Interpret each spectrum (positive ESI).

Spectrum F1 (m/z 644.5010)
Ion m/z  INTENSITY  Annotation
89.0604  31
95.0852  21
133.0857  66
177.1118  35
184.0743  24
247.2433  22
264.2687  999  C18H34N+
368.3771  22
459.2776  32
525.1225  21
528.5153  346
546.5245  249  C36H68NO2+ (loss of H3PO4)
609.4775  35
626.4913  334  C36H69NO5P+ (loss of H2O)
What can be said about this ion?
Ion C36H71NO6P+, likely [M+H]+ of C36H70NO6P; structure open. tR 17.0 min.

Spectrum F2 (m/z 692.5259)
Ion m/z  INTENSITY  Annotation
184.0734  999
185.0765  24
257.2109  97  C15H29O3+
285.2423  581  C17H33O3+
313.2735  104  C19H37O3+
495.4407  349  C31H59O4+
577.5190  90
692.5232  67  C37H75NO8P+ precursor
What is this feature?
Level 3: PC 29:0 | C37H74NO8P | [M+H]+. Sum composition; the individual chains are not resolved. tR 17.0 min.

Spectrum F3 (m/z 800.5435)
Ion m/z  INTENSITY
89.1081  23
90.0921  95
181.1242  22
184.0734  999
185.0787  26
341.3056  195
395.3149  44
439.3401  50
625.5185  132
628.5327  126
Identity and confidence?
No annotation. tR 17.1 min.

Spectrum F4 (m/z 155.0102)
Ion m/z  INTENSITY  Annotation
57.0343  106  C3H5O+ (loss of H3PO4)
67.0549  42
93.0704  24
95.0498  28
95.0862  36
98.9846  999  H4O4P+ (loss of C3H4O)
109.1016  152
110.8951  25
111.0807  26
127.0753  32
128.9510  60
141.8794  23
155.0107  384  C3H8O5P+ precursor
What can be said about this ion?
Ion formula C3H8O5P+; adduct and structure open. tR 17.1 min.
Ranked candidates for C3H9O6P [M+H-H2O]+: 30% Glycerol 3-phosphate, O=P(O)(O)OCC(O)CO; 70% none of these

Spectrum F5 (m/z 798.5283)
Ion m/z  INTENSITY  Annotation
70.9455  121
70.9500  28
184.0733  403
203.1799  71  C15H23+
269.2272  43  C20H29+
327.2896  357  C20H39O3+
374.2697  25
613.5192  999  C40H69O4+
Best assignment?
phosphatidylserine; PS 37:4; C43H76NO10P; [M+H]+. tR 17.1 min.

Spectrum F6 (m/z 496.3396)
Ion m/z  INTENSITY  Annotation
64.9636  30
70.9756  431
82.9801  31
89.0603  214
104.1076  713  C5H14NO+
127.8833  31
133.0858  280
137.8591  33
177.1126  224
184.0734  999
250.2537  143  C17H32N+
283.1750  919
313.3228  40
314.3286  41
478.3302  176  C24H49NO6P+ (loss of H2O)
479.3938  48
496.3405  978  C24H51NO7P+ precursor
Annotation?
LPC 16:0, C24H50NO7P, [M+H]+; lysophosphatidylcholine by its class-specific fragments. Branching and the place of the chain on the backbone are not determined. tR 17.2 min.

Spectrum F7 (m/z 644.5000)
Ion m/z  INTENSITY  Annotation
70.9966  225
71.0011  65
89.0607  97
133.0863  54
184.0742  23
185.0823  35
264.2688  999  C18H34N+
399.2747  30
427.3046  42
459.2814  42
467.4071  41
481.4243  111
528.5136  321
546.5226  264  C36H68NO2+ (loss of H3PO4)
565.2129  26
626.4901  293  C36H69NO5P+ (loss of H2O)
Which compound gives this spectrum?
Ion C36H71NO6P+, likely [M+H]+ of C36H70NO6P; structure open. tR 17.2 min.

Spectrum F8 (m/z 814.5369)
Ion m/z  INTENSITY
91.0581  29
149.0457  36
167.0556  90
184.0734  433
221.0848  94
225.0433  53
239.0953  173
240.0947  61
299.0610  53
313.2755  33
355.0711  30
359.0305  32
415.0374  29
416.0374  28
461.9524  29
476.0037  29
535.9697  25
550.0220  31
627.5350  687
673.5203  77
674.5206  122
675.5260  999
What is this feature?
Ion formula C45H78NNaO8P+; adduct and structure open. Another ion of the same compound would help confirm this. tR 17.3 min.

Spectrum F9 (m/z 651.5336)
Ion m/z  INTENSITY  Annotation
57.0707  66  C4H9+
67.0550  74  C5H7+
71.0862  78  C5H11+
79.0548  65  C6H7+
81.0705  110  C6H9+
83.0861  55  C6H11+
85.1017  57  C6H13+
91.0547  81  C7H7+
93.0704  87  C7H9+
95.0860  133  C7H11+
97.1016  70  C7H13+
105.0702  60  C8H9+
107.0858  49  C8H11+
109.1015  85  C8H13+
117.0700  58  C9H9+
119.0857  69  C9H11+
131.0855  79  C10H11+
133.1011  53  C10H13+
145.1011  53  C11H13+
267.2680  56  C18H35O+
341.3047  63  C21H41O3+
651.5346  999  C43H71O4+ precursor
Annotation?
Ion C43H71O4+, likely [M+H-H2O]+ of C43H72O5; structure open. Likely class: Glycerolipids. tR 17.3 min.

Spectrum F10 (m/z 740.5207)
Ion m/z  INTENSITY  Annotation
184.0735  120
313.2740  71  C19H37O3+
314.2777  45
551.5034  209  C35H67O4+
599.5036  999  C39H67O4+
600.5071  156
What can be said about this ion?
Ion formula C41H75NO8P+; adduct and structure open. tR 17.4 min.

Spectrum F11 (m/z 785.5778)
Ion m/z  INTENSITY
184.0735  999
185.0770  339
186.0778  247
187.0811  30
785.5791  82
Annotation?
Ion formula C41H83N2NaO8P+; adduct and structure open. Another ion of the same compound would help confirm this. tR 17.6 min.

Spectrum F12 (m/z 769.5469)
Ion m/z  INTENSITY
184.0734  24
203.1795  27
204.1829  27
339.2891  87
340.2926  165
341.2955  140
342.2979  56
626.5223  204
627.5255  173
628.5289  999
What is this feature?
No annotation. tR 17.9 min.

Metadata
Organism or sample type: Mus musculus
Mass spectrometer: Q Exactive
Study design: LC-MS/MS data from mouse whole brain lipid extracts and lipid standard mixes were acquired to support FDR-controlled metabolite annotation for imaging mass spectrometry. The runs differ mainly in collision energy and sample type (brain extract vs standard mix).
This injection: extract: chloroform lipid extract, 3x diluted; genotype: wild type; material: whole brain
Study: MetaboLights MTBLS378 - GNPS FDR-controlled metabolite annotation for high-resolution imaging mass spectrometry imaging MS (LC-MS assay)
